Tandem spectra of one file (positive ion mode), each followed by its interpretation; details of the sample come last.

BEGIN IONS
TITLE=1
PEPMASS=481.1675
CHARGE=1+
140.067 71
163.039 69 C9H7O3+
249.068 68
437.119 41
437.177 579 C20H30NaO9+ loss of CO2
438.181 221
481.169 999 C21H30NaO11+ (precursor)
END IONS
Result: C21H30NaO11+; most likely C21H30O11 as [M+Na]+. No structure assigned. Confidence 0.91. RT 107 s.

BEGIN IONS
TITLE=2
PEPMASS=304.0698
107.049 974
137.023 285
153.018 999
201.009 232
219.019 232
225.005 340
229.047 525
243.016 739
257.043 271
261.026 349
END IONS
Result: Not annotated. RT 208 s.

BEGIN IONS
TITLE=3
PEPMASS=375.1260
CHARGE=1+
149.011 33
162.999 43
163.039 85 C9H7O3+
177.048 36
195.053 41
199.019 30
199.094 214 C8H16NaO4+
233.072 28
241.105 70
375.126 999 C14H24NaO10+ (precursor)
END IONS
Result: C14H24NaO10+; most likely C14H24O10 as [M+Na]+. No structure assigned. Confidence 0.92. RT 156 s.

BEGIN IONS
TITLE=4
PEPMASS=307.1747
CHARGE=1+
67.055 145 C5H7+
81.069 66 C6H9+
83.086 96 C6H11+
85.028 161 C4H5O2+
107.085 52 C8H11+
109.101 999 C8H13+
110.104 65
127.038 53 C6H7O3+
127.111 188 C8H15O+
145.047 39
END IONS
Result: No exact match. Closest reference: 2-(hydroxymethyl)-6-[4-(hydroxymethyl)-1-propan-2-ylcyclohex-3-en-1-yl]oxyoxane-3,4,5-triol, CC(C)C1(OC2OC(CO)C(O)C(O)C2O)CC=C(CO)CC1 ([M+H]+ 333.1908), shifted by -26.0157 (-C2H2). Likely C14H26O7, observed as [M+H]+. The formula is firmer than the structure. RT 173 s.

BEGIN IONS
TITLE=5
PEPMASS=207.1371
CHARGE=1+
93.070 264 C7H9+
95.085 999 C7H11+
103.054 555 C8H7+
105.070 421 C8H9+
107.025 631
116.030 530
123.080 287 C8H11O+ loss of C5H8O
149.096 450 C10H13O+ loss of C3H6O
177.022 361
195.030 291
END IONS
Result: Ion formula C13H19O2+; adduct and structure open. Confidence 0.94. RT 164 s.
Structure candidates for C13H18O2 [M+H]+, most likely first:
- CC1=CCC2(O1)C(C)=CC(=O)CC2(C)C: 11%
- 4-Oxo-b-ionone, CC(=O)C=CC1=C(C)C(=O)CCC1(C)C: 4%
- something else: 85%

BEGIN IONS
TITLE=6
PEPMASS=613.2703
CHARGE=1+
193.121 313 C12H17O2+
207.137 215 C13H19O2+
211.132 485 C12H19O3+
217.121 725 C14H17O2+
229.143 215 C12H21O4+
235.132 999 C14H19O3+
253.143 972 C14H21O4+
254.146 157
271.152 168 C14H23O5+
289.163 273 C14H25O6+
END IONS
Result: Ion formula C26H45O16+; adduct and structure open. Class: Fatty Acyls. Confidence 0.97. RT 185 s.

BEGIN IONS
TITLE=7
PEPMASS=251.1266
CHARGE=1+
105.070 134 C8H9+
107.049 105 C7H7O+
121.064 102 C8H9O+
131.085 99 C10H11+
145.100 388 C11H13+
148.087 112 C10H12O+•
159.115 111 C12H15+ loss of C2H4O4
163.111 999 C11H15O+ loss of C3H4O3
173.095 82 C12H13O+ loss of C2H6O3
187.111 131 C13H15O+ loss of CH2O2 + H2O
END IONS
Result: C14H19O4+; most likely C14H18O4 as [M+H]+. No structure assigned. Confidence 0.74. RT 214 s.

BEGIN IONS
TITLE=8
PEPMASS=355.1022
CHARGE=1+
117.033 32 C8H5O+
135.043 147 C8H7O2+
145.028 114 C9H5O2+
149.013 12
159.102 13
163.038 999 C9H7O3+
164.042 86
END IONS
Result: Putatively Chlorogenic Acid (C16H18O9, [M+H]+): C1(O)(C(=O)O)CC(O)C(O)C(OC(=O)C=Cc2ccc(O)c(O)c2)C1 The isomer Cryptochlorogenic acid (O=C(C=Cc1ccc(O)c(O)c1)OC1C(O)CC(O)(C(=O)O)CC1O) fits about as well. Class: Organic oxygen compounds > Organooxygen compounds. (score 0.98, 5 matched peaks). RT 126 s.

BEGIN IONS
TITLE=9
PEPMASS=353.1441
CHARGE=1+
85.066 30
113.023 30
117.033 56 C8H5O+
135.043 159 C8H7O2+
141.018 101 C6H5O4+
145.028 130 C9H5O2+
159.101 239 C8H15O3+
163.038 999 C9H7O3+
164.042 64
177.111 86 C8H17O4+
END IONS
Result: C14H25O10+; most likely C14H24O10 as [M+H]+. No structure assigned. Confidence 0.98. RT 158 s.

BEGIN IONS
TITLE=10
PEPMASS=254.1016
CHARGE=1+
91.055 352 C7H7+
117.069 344 C9H9+
128.062 190 C10H8+•
129.069 999 C10H9+
135.080 404 C9H11O+
144.080 777 C10H10N+
145.065 220 C10H9O+
154.064 216 C11H8N+
172.074 867 C11H10NO+ loss of CH6O4
190.086 523 C11H12NO2+ loss of CH2O2 + H2O
END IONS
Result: C12H16NO5+; most likely C12H15NO5 as [M+H]+. No structure assigned. Confidence 0.99. RT 61 s.
Structure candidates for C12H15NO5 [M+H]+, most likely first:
- 4-amino-2-benzyl-2-hydroxypentanedioic acid, NC(CC(O)(Cc1ccccc1)C(=O)O)C(=O)O: 30%
- NC(C(=O)O)C(O)C(Cc1ccccc1)C(=O)O (in silico): 4%
- 3-amino-2-hydroxy-2-(2-phenylethyl)butanedioic acid, NC(C(=O)O)C(O)(CCc1ccccc1)C(=O)O: 4%
- something else: 62%

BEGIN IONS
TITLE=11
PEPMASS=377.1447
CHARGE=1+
105.033 57 C7H5O+
137.060 89 C8H9O2+
146.033 65
172.085 159
177.054 56 C10H9O3+
216.075 95 C11H10N3O2+
243.087 999
244.088 118
359.131 51 C17H19N4O5+ loss of H2O
377.145 335 C17H21N4O6+ (precursor)
END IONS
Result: Best structure, with high confidence: Riboflavin, Cc1cc2nc3c(=O)[nH]c(=O)nc-3n(CC(O)C(O)C(O)CO)c2cc1C (C17H20N4O6, [M+H]+). Class: Pteridines and derivatives. Confidence 0.93. RT 169 s.
Structure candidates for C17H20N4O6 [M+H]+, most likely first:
- Riboflavin, Cc1cc2nc3c(=O)[nH]c(=O)nc-3n(CC(O)C(O)C(O)CO)c2cc1C: 93%
- something else: 7%

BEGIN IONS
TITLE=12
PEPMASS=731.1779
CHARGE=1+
163.038 448 C9H7O3+
164.042 56
215.052 34
374.077 43
375.124 136
377.084 999
378.086 179
429.077 47 C19H18NaO10+
585.115 56 C26H26NaO14+
729.162 87
END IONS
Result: Ion formula C32H36NaO18+; adduct and structure open. Class: Organooxygen compounds. Confidence 1.00. RT 130 s.

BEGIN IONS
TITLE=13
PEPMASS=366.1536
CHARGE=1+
105.072 54
119.049 136 C8H7O+
147.044 999 C9H7O2+
202.105 179
205.089 59
219.017 61
237.025 58
258.074 56
273.123 61
276.074 53
END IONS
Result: Ion formula C18H24NO7+; adduct and structure open. Class: Cinnamic acids and derivatives. Confidence 1.00. RT 213 s.

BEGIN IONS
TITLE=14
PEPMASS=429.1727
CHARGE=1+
203.052 203 C6H12NaO6+
205.117 27
239.095 21
249.109 45 C12H18NaO4+
257.105 39
259.083 25
267.120 446 C12H20NaO5+
268.123 62
301.095 45
429.173 999 C18H30NaO10+ (precursor)
END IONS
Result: C18H30NaO10+; most likely C18H30O10 as [M+Na]+. No structure assigned. Confidence 0.99. RT 201 s.
Structure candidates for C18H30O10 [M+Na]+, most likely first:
- CC(CC=CCC(C)C(CC(=O)O)OC1OC(CO)C(O)C(O)C1O)C(=O)O: 11%
- something else: 89%

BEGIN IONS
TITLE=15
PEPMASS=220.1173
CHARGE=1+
85.064 113 C5H9O+
90.055 384 C3H8NO2+
95.049 446 C6H7O+
98.023 371 C4H4NO2+
113.059 114
124.075 999 C7H10NO+ loss of C2H8O4
142.086 314 C7H12NO2+ loss of C2H6O3
149.010 108
184.097 313 C9H14NO3+ loss of 2 H2O
202.108 294 C9H16NO4+ loss of H2O
END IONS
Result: C9H17NO5, [M+H]+: pantothenic acid or an isomer (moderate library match). CC(C)(CO)C(O)C(=O)NCCC(=O)O. Compound class: Organic oxygen compounds > Organooxygen compounds. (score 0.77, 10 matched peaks). RT 35 s.

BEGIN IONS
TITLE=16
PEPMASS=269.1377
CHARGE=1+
91.054 88 C7H7+
105.069 188 C8H9+
107.049 91 C7H7O+
107.086 98 C8H11+
121.064 121 C8H9O+
145.100 433 C11H13+
159.116 140 C12H15+
163.111 999 C11H15O+
173.096 165 C12H13O+ loss of C2H8O4
187.111 108 C13H15O+ loss of CH6O4
END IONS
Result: C14H21O5+; most likely C14H20O5 as [M+H]+. No structure assigned. Confidence 0.97. RT 215 s.

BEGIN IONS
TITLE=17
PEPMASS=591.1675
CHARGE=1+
145.026 64 C7H6NaO2+
163.038 63 C9H7O3+
185.042 309 C6H10NaO5+
186.045 14
187.046 13
307.078 999
308.082 153
309.083 29
END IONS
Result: Ion formula C26H32NaO14+; adduct and structure open. Confidence 0.96. RT 132 s.

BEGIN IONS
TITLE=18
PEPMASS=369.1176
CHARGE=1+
73.028 76 C3H5O2+
85.028 144 C4H5O2+
91.054 999 C7H7+
113.023 305 C5H5O3+
137.060 64 C8H9O2+
141.017 369 C6H5O4+
145.028 84 C9H5O2+
159.026 95
177.053 68
193.085 289 C11H13O3+
END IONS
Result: Ion formula C17H21O9+; adduct and structure open. Class: Organooxygen compounds. Confidence 0.98. RT 176 s.

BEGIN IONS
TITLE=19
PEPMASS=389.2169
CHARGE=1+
121.101 174 C9H13+
133.101 155 C10H13+
135.117 97 C10H15+
149.097 215 C10H13O+
149.132 101 C11H17+
163.148 122 C12H19+
191.142 291 C13H19O+
209.153 999 C13H21O2+
210.157 108
387.165 90
END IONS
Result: C19H33O8+; most likely C19H32O8 as [M+H]+. No structure assigned. Confidence 0.98. RT 186 s.

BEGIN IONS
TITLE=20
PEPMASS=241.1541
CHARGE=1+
84.080 69 C5H10N+
98.096 24 C6H12N+
98.976 16
128.107 62 C7H14NO+
149.009 19
168.101 20 C9H14NO2+ loss of C3H7NO
182.040 32
196.096 105 C10H14NO3+ loss of C2H7N
213.160 15 C11H21N2O2+ loss of CO
241.154 999 C12H21N2O3+ (precursor)
END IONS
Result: Ion formula C12H21N2O3+; adduct and structure open. Confidence 0.95. RT 26 s.

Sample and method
Source given for the study: food metagenome
MS platform: maXis
Run details: time: day 10 of fermentation; strain: apple variety Fuji; latitude and longitude as deposited: 33.07 N, 116.59 W; method: C18 reverse phase, positive ESI, maXis Impact HD; material: supernatant from fermenting juice; extract: methanol
Dataset: GFOP - Food - Plate1-26;28
